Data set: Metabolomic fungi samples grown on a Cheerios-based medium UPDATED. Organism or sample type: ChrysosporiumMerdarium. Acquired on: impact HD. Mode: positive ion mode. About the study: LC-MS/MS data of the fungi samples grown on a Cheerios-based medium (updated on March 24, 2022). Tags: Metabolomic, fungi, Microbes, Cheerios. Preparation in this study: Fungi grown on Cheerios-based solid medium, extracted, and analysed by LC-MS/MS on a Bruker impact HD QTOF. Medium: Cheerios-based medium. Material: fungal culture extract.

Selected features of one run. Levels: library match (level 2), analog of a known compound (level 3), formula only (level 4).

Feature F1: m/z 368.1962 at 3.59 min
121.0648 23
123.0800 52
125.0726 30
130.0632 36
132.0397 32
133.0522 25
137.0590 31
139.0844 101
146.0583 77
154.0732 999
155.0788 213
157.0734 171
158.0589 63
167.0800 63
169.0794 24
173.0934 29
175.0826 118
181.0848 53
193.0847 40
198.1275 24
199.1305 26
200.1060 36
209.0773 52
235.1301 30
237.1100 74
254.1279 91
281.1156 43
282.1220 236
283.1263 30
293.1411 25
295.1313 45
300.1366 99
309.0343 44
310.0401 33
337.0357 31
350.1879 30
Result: The ion is C21H26N3O3+.
Peaks: 123.0800 = C8H11O+; 139.0844 = C7H11N2O+; 146.0583 = C9H8NO+; 154.0732 = C7H10N2O2+•; 158.0589 = C10H8NO+; 167.0800 = C8H11N2O2+; 193.0847 = C11H13O3+; 281.1156 = C18H17O3+; 282.1220 = C16H16N3O2+; 295.1313 = C19H19O3+

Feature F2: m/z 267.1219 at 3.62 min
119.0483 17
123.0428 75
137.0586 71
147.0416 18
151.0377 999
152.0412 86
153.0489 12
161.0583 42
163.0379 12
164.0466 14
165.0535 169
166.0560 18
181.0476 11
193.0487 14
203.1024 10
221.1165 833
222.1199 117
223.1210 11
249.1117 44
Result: Likely formula C14H18O5 ([M+H]+, ion C14H19O5+). Class: Organooxygen compounds.
Ranked candidates for C14H18O5 [M+H]+: 2-(2-hexanoyl-3,5-dihydroxyphenyl)acetic acid, CCCCCC(=O)c1c(O)cc(O)cc1CC(=O)O (in silico): 0.11; other: 0.89
Peaks: 137.0586 = C8H9O2+; 151.0377 = C8H7O3+; 161.0583 = C10H9O2+; 165.0535 = C9H9O3+; 221.1165 = C13H17O3+; 249.1117 = C14H17O4+

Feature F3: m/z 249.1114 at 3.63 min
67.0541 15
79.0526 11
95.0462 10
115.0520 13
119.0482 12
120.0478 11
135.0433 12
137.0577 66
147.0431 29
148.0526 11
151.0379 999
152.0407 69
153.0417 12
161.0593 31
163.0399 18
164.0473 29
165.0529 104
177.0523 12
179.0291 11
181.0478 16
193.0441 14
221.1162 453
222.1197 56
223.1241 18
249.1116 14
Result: The ion is C14H17O4+.
Peaks: 137.0577 = C8H9O2+; 151.0379 = C8H7O3+; 165.0529 = C9H9O3+; 221.1162 = C13H17O3+; 249.1116 = precursor

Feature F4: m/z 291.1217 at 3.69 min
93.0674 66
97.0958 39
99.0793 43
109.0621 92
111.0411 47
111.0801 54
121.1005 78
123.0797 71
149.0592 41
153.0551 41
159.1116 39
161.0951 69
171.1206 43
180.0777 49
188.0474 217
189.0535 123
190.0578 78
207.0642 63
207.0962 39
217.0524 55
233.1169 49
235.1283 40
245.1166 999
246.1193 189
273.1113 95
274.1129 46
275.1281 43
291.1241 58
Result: Likely formula C16H18O5 ([M+H]+, ion C16H19O5+).
Ranked candidates for C16H18O5 [M+H]+: (7-butoxy-4-methyl-2-oxo-2H-chromen-3-yl)acetic acid, CCCCOc1ccc2c(C)c(CC(=O)O)c(=O)oc2c1: 0.30; other: 0.70
Peaks: 99.0793 = C6H11O+; 111.0801 = C7H11O+; 121.1005 = C9H13+; 123.0797 = C8H11O+; 149.0592 = C9H9O2+; 161.0951 = C11H13O+; 189.0535 = C11H9O3+; 207.0642 = C11H11O4+; 233.1169 = C14H17O3+; 245.1166 = C15H17O3+; 273.1113 = C16H17O4+

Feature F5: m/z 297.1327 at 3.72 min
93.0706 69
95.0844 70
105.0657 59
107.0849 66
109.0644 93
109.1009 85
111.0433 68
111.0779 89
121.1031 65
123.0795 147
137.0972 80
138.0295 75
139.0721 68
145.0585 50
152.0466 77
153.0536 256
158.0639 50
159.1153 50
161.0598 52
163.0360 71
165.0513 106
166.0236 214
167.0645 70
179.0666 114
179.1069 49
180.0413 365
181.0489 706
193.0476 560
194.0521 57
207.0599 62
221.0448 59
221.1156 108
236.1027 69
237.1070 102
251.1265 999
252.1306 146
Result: Likely formula C15H20O6 ([M+H]+, ion C15H21O6+).
Peaks: 95.0844 = C7H11+; 107.0849 = C8H11+; 109.0644 = C7H9O+; 109.1009 = C8H13+; 111.0433 = C6H7O2+; 123.0795 = C8H11O+; 153.0536 = C8H9O3+; 159.1153 = C12H15+; 166.0236 = C8H6O4+•; 180.0413 = C9H8O4+•; 181.0489 = C9H9O4+; 193.0476 = C10H9O4+; 221.1156 = C13H17O3+; 251.1265 = C14H19O4+

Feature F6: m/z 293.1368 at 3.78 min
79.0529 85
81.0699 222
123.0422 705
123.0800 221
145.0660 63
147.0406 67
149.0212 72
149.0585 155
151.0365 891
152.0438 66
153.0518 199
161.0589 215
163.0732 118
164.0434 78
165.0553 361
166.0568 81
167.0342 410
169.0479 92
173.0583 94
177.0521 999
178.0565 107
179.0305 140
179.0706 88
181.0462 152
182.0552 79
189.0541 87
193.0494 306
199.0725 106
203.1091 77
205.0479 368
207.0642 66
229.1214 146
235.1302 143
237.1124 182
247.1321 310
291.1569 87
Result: Formula C16H20O5, ion [M+H]+. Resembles curvularin (CC1CCCCCC(=O)c2c(O)cc(O)cc2CC(=O)O1) but not peak for peak; possibly an isomer. Class: Phenylpropanoids and polyketides / Macrolides and analogues.
Peaks: 79.0529 = C6H7+; 81.0699 = C6H9+; 149.0585 = C9H9O2+; 151.0365 = C8H7O3+; 161.0589 = C10H9O2+; 169.0479 = C8H9O4+; 173.0583 = C11H9O2+; 177.0521 = C10H9O3+; 193.0494 = C10H9O4+; 205.0479 = C11H9O4+; 229.1214 = C15H17O2+; 247.1321 = C15H19O3+

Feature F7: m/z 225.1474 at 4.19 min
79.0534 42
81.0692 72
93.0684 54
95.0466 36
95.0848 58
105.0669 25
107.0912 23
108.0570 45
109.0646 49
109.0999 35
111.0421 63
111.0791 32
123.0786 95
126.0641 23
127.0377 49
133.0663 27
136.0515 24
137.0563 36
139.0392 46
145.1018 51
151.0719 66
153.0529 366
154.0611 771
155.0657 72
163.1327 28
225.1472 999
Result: Likely formula C13H20O3 ([M+H]+, ion C13H21O3+). Class: Pyrans.
Ranked candidates for C13H20O3 [M+H]+: Nipyrone A, CCC(C)CC(C)c1cc(O)c(C)c(=O)o1: 0.25; Conexipyrone C, CCC(C)CCc1oc(=O)c(C)c(O)c1C: 0.08; 6-butan-2-yl-4-hydroxy-3-(2-methylpropyl)pyran-2-one, CCC(C)c1cc(O)c(CC(C)C)c(=O)o1: 0.07; other: 0.60
Peaks: 79.0534 = C6H7+; 81.0692 = C6H9+; 93.0684 = C7H9+; 95.0848 = C7H11+; 109.0646 = C7H9O+; 109.0999 = C8H13+; 111.0421 = C6H7O2+; 111.0791 = C7H11O+; 123.0786 = C8H11O+; 127.0377 = C6H7O3+; 153.0529 = C8H9O3+; 154.0611 = C8H10O3+•; 225.1472 = precursor

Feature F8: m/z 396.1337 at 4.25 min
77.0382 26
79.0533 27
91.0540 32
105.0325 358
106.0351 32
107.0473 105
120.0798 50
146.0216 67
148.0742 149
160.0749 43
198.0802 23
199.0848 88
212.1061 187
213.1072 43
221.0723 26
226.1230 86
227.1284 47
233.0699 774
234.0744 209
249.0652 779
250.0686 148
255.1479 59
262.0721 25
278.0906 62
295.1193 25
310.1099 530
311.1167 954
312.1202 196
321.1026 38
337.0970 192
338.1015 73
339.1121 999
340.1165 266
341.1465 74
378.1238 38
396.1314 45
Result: [M+H]+ of 6'-methyl-3-phenylspiro[oxirane-2,7'-quinazolino[3,2-a][1,4]benzodiazepine]-5',13'-dione (C24H17N3O3); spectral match. CN1C(=O)c2ccccc2-n2c(nc3ccccc3c2=O)C12OC2c1ccccc1. Class: Organoheterocyclic compounds > Pyrimidodiazepines.
Peaks: 91.0540 = C7H7+ benzyl/tropylium; 105.0325 = C7H5O+ benzoyl; 107.0473 = C7H7O+; 120.0798 = C8H10N+; 148.0742 = C9H10NO+; 233.0699 = C15H9N2O+; 249.0652 = C15H9N2O2+; 278.0906 = C16H12N3O2+; 295.1193 = C21H15N2+; 310.1099 = C21H14N2O+•; 311.1167 = C21H15N2O+; 339.1121 = C22H15N2O2+; 396.1314 = precursor

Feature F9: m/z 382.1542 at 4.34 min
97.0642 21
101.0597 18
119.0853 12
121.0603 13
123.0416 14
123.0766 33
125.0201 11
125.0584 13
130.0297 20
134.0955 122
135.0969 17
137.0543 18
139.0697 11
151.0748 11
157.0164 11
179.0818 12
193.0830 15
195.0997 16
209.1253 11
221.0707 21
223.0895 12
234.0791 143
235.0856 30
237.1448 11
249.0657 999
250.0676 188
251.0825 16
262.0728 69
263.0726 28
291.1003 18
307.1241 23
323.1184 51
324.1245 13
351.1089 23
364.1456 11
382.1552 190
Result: [M+H]+ of Benzomalvin-A (C24H19N3O2); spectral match. CN1C(=O)c2ccccc2-n2c(nc3ccccc3c2=O)C1Cc1ccccc1. (Organoheterocyclic compounds > Pyrimidodiazepines).
Peaks: 134.0955 = C9H12N+; 221.0707 = C14H9N2O+; 235.0856 = C15H11N2O+; 249.0657 = C15H9N2O2+; 351.1089 = C23H15N2O2+; 382.1552 = precursor

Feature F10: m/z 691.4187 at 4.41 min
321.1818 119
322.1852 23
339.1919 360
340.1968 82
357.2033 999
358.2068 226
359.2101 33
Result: The ion is C40H60NaO8+.

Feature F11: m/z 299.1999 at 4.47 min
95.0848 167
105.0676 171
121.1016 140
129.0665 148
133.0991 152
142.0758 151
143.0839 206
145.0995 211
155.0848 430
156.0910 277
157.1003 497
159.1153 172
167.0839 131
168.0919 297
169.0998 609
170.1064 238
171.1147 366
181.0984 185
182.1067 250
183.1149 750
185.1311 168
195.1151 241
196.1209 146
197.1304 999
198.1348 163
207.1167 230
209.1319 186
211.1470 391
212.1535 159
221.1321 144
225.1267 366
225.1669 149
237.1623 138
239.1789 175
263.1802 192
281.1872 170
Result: The ion is C20H27O2+.
Peaks: 95.0848 = C7H11+; 133.0991 = C10H13+; 142.0758 = C11H10+•; 143.0839 = C11H11+; 145.0995 = C11H13+; 155.0848 = C12H11+; 156.0910 = C12H12+•; 157.1003 = C12H13+; 159.1153 = C12H15+; 167.0839 = C13H11+; 168.0919 = C13H12+•; 169.0998 = C13H13+; 170.1064 = C13H14+•; 171.1147 = C13H15+; 181.0984 = C14H13+; 182.1067 = C14H14+•; 183.1149 = C14H15+; 185.1311 = C14H17+; 195.1151 = C15H15+; 197.1304 = C15H17+; 209.1319 = C16H17+; 211.1470 = C16H19+; 212.1535 = C16H20+•; 221.1321 = C17H17+; 225.1267 = C16H17O+; 237.1623 = C18H21+; 239.1789 = C18H23+; 281.1872 = C20H25O+

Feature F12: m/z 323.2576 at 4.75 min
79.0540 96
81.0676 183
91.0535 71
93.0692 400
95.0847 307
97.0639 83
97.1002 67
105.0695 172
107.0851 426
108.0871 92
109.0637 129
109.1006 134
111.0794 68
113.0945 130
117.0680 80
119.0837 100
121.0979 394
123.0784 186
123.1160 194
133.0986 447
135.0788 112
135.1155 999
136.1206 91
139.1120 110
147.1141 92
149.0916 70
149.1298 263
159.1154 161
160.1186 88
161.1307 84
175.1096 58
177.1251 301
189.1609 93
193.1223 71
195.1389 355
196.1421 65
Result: The ion is C20H35O3+.
Peaks: 79.0540 = C6H7+; 91.0535 = C7H7+; 93.0692 = C7H9+; 95.0847 = C7H11+; 97.0639 = C6H9O+; 97.1002 = C7H13+; 105.0695 = C8H9+; 107.0851 = C8H11+; 109.0637 = C7H9O+; 109.1006 = C8H13+; 111.0794 = C7H11O+; 113.0945 = C7H13O+; 117.0680 = C9H9+; 119.0837 = C9H11+; 123.0784 = C8H11O+; 123.1160 = C9H15+; 135.0788 = C9H11O+; 135.1155 = C10H15+; 159.1154 = C12H15+; 161.1307 = C12H17+; 175.1096 = C12H15O+; 177.1251 = C12H17O+; 189.1609 = C14H21+

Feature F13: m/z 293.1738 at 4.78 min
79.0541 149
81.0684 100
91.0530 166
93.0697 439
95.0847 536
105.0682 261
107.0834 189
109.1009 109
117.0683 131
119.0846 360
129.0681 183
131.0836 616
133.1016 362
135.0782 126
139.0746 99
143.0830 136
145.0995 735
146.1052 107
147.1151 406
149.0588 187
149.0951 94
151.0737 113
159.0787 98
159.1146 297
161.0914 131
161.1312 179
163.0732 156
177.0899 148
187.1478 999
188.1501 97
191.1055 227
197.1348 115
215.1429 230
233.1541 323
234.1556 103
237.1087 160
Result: The ion is C17H25O4+.
Peaks: 79.0541 = C6H7+; 81.0684 = C6H9+; 91.0530 = C7H7+; 93.0697 = C7H9+; 95.0847 = C7H11+; 105.0682 = C8H9+; 107.0834 = C8H11+; 109.1009 = C8H13+; 117.0683 = C9H9+; 119.0846 = C9H11+; 129.0681 = C10H9+; 131.0836 = C10H11+; 135.0782 = C9H11O+; 139.0746 = C8H11O2+; 145.0995 = C11H13+; 147.1151 = C11H15+; 149.0588 = C9H9O2+; 149.0951 = C10H13O+; 151.0737 = C9H11O2+; 159.0787 = C11H11O+; 159.1146 = C12H15+; 161.1312 = C12H17+; 163.0732 = C10H11O2+; 177.0899 = C11H13O2+; 187.1478 = C14H19+; 191.1055 = C12H15O2+; 215.1429 = C15H19O+

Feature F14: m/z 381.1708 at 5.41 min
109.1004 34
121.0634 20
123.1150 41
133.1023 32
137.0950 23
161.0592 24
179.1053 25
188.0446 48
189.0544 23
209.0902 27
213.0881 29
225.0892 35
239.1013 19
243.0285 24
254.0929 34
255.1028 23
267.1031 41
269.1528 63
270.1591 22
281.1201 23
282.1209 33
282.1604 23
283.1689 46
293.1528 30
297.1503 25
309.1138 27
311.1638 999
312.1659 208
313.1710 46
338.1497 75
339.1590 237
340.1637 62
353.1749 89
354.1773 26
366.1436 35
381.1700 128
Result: Likely formula C23H24O5 ([M+H]+, ion C23H25O5+).
Ranked candidates for C23H24O5 [M+H]+: rotiorin, CCC(C)C=C(C)C=CC1=CC2=CC3=C(C(C)=O)C(=O)OC3(C)C(=O)C2=CO1: 0.35; CCC(C)C=C(C)C=CC1=CC2=CC(=O)C3(C)OC(=O)C(C(C)=O)=C3C2=CO1: 0.20; other: 0.45
Peaks: 123.1150 = C9H15+; 269.1528 = C18H21O2+; 283.1689 = C19H23O2+; 311.1638 = C20H23O3+; 381.1700 = precursor
